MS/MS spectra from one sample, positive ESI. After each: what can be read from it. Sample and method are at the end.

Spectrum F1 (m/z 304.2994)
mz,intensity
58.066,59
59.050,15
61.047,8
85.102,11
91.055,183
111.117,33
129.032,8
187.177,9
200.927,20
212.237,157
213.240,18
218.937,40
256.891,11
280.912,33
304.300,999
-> [M]+ of C21H38N: Benzododecinium, CCCCCCCCCCCC[N+](C)(C)Cc1ccccc1, or an isomer much like it. Likely class: Benzene and substituted derivatives. Retention 0.2 min.
Possible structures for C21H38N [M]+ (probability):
  92% Benzododecinium, CCCCCCCCCCCC[N+](C)(C)Cc1ccccc1
  8% none of these

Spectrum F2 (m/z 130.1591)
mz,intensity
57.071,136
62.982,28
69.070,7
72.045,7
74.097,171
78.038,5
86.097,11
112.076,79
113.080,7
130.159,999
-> The ion is C8H20N+. Likely class: Organonitrogen compounds. Retention 0.5 min.

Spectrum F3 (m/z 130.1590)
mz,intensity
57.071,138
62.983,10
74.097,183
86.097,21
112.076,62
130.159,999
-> The ion is C8H20N+. Retention 1.1 min.

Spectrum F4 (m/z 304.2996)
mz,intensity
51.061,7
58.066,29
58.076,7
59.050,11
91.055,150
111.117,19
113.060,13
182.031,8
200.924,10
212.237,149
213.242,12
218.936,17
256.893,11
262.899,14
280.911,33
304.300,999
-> [M]+ of C21H38N: Benzododecinium, CCCCCCCCCCCC[N+](C)(C)Cc1ccccc1, or an isomer much like it. Retention 1.2 min.
Possible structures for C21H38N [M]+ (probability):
  91% Benzododecinium, CCCCCCCCCCCC[N+](C)(C)Cc1ccccc1
  9% none of these

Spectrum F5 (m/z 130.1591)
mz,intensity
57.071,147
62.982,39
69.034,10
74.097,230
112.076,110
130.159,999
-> The ion is C8H20N+. Retention 2.2 min.

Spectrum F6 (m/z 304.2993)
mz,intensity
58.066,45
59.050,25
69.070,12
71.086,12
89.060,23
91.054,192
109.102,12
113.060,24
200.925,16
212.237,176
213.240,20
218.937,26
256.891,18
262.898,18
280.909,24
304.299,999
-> [M]+ of C21H38N: Benzododecinium, CCCCCCCCCCCC[N+](C)(C)Cc1ccccc1, or an isomer much like it. Likely class: Benzene and substituted derivatives. Retention 7.0 min.
Possible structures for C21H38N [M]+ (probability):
  91% Benzododecinium, CCCCCCCCCCCC[N+](C)(C)Cc1ccccc1
  9% none of these

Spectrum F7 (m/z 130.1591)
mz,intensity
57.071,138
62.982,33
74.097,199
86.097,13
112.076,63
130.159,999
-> The ion is C8H20N+. Likely class: Organonitrogen compounds. Retention 7.5 min.

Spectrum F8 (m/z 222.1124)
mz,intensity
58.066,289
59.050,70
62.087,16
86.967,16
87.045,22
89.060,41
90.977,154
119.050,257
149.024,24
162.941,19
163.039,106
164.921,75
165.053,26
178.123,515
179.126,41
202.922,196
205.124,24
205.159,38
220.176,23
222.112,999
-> The ion is C12H16NO3+. Retention 9.7 min.
Possible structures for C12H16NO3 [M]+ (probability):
  9% C[N+](C)(C)CC(=O)c1ccc(C(=O)O)cc1 (in silico)
  7% C[N+](C)(C)C(C(=O)O)C(=O)c1ccccc1 (in silico)
  84% none of these

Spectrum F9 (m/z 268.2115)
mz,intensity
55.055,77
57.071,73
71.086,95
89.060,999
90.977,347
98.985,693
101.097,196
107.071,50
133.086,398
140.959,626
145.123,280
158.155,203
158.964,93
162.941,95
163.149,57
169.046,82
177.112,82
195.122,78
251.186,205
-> The ion is C12H30NO5+. Likely class: Organooxygen compounds. Retention 9.8 min.

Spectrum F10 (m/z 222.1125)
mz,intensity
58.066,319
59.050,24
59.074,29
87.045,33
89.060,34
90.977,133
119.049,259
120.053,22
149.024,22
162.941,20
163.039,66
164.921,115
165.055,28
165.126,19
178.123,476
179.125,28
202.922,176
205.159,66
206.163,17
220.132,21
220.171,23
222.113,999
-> The ion is C12H16NO3+. Retention 10.0 min.
Possible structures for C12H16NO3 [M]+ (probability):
  9% C[N+](C)(C)CC(=O)c1ccc(C(=O)O)cc1 (in silico)
  7% C[N+](C)(C)C(C(=O)O)C(=O)c1ccccc1 (in silico)
  84% none of these

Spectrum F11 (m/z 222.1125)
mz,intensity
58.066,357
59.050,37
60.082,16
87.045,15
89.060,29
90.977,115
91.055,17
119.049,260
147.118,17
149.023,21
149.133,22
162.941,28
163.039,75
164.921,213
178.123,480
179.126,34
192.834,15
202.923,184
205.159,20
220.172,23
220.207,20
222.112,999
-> The ion is C12H16NO3+. Retention 10.3 min.
Possible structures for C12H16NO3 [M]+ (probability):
  9% C[N+](C)(C)CC(=O)c1ccc(C(=O)O)cc1 (in silico)
  7% C[N+](C)(C)C(C(=O)O)C(=O)c1ccccc1 (in silico)
  84% none of these

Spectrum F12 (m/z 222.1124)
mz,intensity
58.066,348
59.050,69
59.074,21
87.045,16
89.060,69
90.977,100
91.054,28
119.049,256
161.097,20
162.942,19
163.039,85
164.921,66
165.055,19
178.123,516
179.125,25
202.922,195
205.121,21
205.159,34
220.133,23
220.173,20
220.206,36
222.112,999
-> The ion is C12H16NO3+. Retention 10.5 min.
Possible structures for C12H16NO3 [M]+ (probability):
  9% C[N+](C)(C)CC(=O)c1ccc(C(=O)O)cc1 (in silico)
  7% C[N+](C)(C)C(C(=O)O)C(=O)c1ccccc1 (in silico)
  84% none of these

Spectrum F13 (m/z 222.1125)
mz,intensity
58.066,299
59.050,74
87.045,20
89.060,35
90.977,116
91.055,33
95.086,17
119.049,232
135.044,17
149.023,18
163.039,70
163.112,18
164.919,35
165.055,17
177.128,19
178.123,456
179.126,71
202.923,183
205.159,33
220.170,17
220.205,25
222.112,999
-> The ion is C12H16NO3+. Retention 10.8 min.
Possible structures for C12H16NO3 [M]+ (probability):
  9% C[N+](C)(C)CC(=O)c1ccc(C(=O)O)cc1 (in silico)
  7% C[N+](C)(C)C(C(=O)O)C(=O)c1ccccc1 (in silico)
  84% none of these

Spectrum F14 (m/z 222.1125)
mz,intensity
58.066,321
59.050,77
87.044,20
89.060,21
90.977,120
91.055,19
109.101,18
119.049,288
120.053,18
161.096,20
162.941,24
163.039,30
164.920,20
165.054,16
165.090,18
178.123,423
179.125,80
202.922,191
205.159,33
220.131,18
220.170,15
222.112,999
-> The ion is C12H16NO3+. Retention 11.0 min.
Possible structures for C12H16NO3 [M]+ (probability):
  9% C[N+](C)(C)CC(=O)c1ccc(C(=O)O)cc1 (in silico)
  7% C[N+](C)(C)C(C(=O)O)C(=O)c1ccccc1 (in silico)
  84% none of these

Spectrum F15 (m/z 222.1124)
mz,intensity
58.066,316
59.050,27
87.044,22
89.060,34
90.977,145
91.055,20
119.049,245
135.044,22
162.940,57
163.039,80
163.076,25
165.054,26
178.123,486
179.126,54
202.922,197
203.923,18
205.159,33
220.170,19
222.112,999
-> The ion is C12H16NO3+. Retention 11.3 min.
Possible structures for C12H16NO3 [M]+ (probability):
  9% C[N+](C)(C)CC(=O)c1ccc(C(=O)O)cc1 (in silico)
  7% C[N+](C)(C)C(C(=O)O)C(=O)c1ccccc1 (in silico)
  84% none of these

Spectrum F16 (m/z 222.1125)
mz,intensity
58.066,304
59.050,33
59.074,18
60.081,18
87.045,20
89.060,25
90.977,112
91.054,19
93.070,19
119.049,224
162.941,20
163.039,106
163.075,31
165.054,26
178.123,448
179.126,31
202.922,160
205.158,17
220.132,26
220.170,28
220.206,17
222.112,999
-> The ion is C12H16NO3+. Retention 11.8 min.
Possible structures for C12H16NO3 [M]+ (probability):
  9% C[N+](C)(C)CC(=O)c1ccc(C(=O)O)cc1 (in silico)
  7% C[N+](C)(C)C(C(=O)O)C(=O)c1ccccc1 (in silico)
  84% none of these

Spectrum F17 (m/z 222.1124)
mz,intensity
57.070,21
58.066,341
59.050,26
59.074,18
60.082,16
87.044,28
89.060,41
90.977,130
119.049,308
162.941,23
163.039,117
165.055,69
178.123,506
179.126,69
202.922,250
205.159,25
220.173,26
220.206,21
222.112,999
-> The ion is C12H16NO3+. Retention 12.1 min.
Possible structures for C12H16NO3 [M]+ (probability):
  9% C[N+](C)(C)CC(=O)c1ccc(C(=O)O)cc1 (in silico)
  7% C[N+](C)(C)C(C(=O)O)C(=O)c1ccccc1 (in silico)
  84% none of these

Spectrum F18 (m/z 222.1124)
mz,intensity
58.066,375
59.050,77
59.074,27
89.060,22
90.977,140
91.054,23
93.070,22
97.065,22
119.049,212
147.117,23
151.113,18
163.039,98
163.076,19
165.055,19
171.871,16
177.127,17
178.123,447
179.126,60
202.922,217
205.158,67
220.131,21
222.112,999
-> The ion is C12H16NO3+. Retention 12.4 min.
Possible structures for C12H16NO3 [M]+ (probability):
  9% C[N+](C)(C)CC(=O)c1ccc(C(=O)O)cc1 (in silico)
  7% C[N+](C)(C)C(C(=O)O)C(=O)c1ccccc1 (in silico)
  84% none of these

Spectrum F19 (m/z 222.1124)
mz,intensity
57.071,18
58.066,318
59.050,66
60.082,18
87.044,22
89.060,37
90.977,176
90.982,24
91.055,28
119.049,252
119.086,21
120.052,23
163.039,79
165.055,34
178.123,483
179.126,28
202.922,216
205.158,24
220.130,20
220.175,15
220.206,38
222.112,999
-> The ion is C12H16NO3+. Retention 12.6 min.
Possible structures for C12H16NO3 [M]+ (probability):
  9% C[N+](C)(C)CC(=O)c1ccc(C(=O)O)cc1 (in silico)
  7% C[N+](C)(C)C(C(=O)O)C(=O)c1ccccc1 (in silico)
  84% none of these

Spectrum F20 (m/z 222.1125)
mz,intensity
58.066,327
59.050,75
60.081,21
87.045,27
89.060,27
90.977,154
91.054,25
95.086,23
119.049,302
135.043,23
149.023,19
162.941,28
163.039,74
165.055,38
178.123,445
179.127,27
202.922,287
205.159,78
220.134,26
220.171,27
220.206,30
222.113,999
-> The ion is C12H16NO3+. Retention 12.8 min.
Possible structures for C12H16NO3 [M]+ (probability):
  9% C[N+](C)(C)CC(=O)c1ccc(C(=O)O)cc1 (in silico)
  7% C[N+](C)(C)C(C(=O)O)C(=O)c1ccccc1 (in silico)
  84% none of these

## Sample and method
Source: Thalassiosira weissflogii
Instrument: Q Exactive Plus
Treatment: hydrogen peroxide hydrolysis (3% H2O2, 50 C, 8 h)
Material: mannose-rich polymer (slime)
Dataset: Cut slime Mannose partlial hydrolysis 1-10dilution LC-MS HILIC Orbitrap pos+neg MSMStop5
Accession: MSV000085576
